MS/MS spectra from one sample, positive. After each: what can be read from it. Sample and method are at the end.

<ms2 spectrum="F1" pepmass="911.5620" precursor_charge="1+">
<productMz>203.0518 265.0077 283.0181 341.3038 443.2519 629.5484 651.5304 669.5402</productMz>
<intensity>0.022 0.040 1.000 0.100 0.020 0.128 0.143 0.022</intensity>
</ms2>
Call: Lipid PI 38:3 (C47H85O13P, [M+Na]+); chains and positions are not fixed. (p = 0.96). Eluted at 3250 s.
Peak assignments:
- 341.3038: C21H41O3+
- 283.0181: C6H13NaO9P+
- 265.0077: C6H11NaO8P+

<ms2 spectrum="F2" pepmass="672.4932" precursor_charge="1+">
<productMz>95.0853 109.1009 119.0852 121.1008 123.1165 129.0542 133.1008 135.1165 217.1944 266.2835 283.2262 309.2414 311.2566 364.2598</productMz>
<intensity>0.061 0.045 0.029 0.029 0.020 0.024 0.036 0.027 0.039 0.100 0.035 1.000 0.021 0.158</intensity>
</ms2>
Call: Composition C37H71NO7P+; not identified further. (p = 0.99). Eluted at 3284 s.
Peak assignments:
- 364.2598: C18H39NO4P+
- 309.2414: C19H33O3+
- 266.2835: C18H36N+
- 109.1009: C8H13+
- 95.0853: C7H11+

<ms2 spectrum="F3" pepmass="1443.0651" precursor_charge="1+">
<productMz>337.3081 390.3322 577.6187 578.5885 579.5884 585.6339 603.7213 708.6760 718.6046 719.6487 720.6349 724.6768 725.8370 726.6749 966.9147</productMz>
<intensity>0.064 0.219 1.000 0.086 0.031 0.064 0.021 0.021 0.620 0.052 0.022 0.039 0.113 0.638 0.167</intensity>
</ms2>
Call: No annotation. Eluted at 3424 s.

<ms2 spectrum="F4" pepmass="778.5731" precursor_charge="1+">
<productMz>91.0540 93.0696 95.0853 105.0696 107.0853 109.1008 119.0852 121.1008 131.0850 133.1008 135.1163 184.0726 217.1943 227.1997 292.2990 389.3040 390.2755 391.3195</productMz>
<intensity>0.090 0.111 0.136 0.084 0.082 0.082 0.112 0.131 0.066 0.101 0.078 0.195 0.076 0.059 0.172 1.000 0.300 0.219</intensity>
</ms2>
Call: Composition C45H81NO7P+; not identified further. (p = 0.96). Eluted at 3532 s.
Peak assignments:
- 391.3195: C25H43O3+
- 390.2755: C20H41NO4P+
- 389.3040: C25H41O3+
- 292.2990: C20H38N+
- 227.1997: C14H27O2+
- 217.1943: C16H25+
- 184.0726: C5H15NO4P+
- 135.1163: C10H15+
- 133.1008: C10H13+
- 131.0850: C10H11+
- 121.1008: C9H13+
- 119.0852: C9H11+
- 109.1008: C8H13+
- 107.0853: C8H11+
- 105.0696: C8H9+
- 95.0853: C7H11+
- 93.0696: C7H9+
- 91.0540: C7H7+

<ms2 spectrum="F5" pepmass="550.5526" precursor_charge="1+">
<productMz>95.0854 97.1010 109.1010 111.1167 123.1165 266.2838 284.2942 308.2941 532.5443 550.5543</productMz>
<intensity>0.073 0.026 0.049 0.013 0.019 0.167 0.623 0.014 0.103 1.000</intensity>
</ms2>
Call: Composition C36H72NO2+; not identified further. (p = 1.00). Eluted at 3649 s.
Peak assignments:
- 550.5543: C36H72NO2+ precursor
- 532.5443: C36H70NO+ (H2O lost)
- 284.2942: C18H38NO+
- 266.2838: C18H36N+
- 109.1010: C8H13+
- 97.1010: C7H13+
- 95.0854: C7H11+

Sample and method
Sample origin: Homo sapiens
Instrument: LTQ Orbitrap Velos
Preparation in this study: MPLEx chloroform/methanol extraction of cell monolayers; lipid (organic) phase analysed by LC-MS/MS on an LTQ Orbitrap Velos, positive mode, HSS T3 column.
Time: 24 h
Treatment: icMERS-CoV infection
Material: primary human airway epithelial cells
Method: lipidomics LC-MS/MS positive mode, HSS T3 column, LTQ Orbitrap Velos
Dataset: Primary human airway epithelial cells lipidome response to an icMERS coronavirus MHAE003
